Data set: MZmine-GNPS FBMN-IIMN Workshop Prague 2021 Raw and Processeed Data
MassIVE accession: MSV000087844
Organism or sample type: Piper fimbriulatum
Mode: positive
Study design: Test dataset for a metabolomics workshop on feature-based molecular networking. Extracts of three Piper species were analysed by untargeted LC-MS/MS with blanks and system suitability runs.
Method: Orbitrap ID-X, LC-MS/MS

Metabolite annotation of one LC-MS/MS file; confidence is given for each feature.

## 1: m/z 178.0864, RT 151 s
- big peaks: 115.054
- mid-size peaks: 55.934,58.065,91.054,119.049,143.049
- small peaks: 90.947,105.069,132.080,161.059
The ion is C10H12NO2+.
Assigned peaks: 58.065 C3H8N+; 91.054 C7H7+; 105.069 C8H9+; 115.054 C9H7+; 119.049 C8H7O+; 132.080 C9H10N+; 143.049 C10H7O+; 161.059 C10H9O2+

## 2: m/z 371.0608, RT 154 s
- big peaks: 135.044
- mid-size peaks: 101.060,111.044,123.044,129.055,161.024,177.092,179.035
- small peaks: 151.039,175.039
C15H15O11+; most likely C15H14O11 as [M+H]+. No structure assigned.
Assigned peaks: 101.060 C5H9O2+; 111.044 C6H7O2+; 123.044 C7H7O2+; 129.055 C6H9O3+; 135.044 C8H7O2+; 151.039 C8H7O3+; 175.039 C10H7O3+

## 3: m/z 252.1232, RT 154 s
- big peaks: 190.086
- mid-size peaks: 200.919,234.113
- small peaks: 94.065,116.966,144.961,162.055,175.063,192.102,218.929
The ion is C13H18NO4+.
Candidates for C13H17NO4 [M+H]+, with the chance of each: O=C1CCc2c1c(CCCO)cn(CCO)c2=O (0.11); not listed (0.89)
Assigned peaks: 94.065 C6H8N+; 162.055 C9H8NO2+; 190.086 C11H12NO2+; 192.102 C11H14NO2+; 234.113 C13H16NO3+
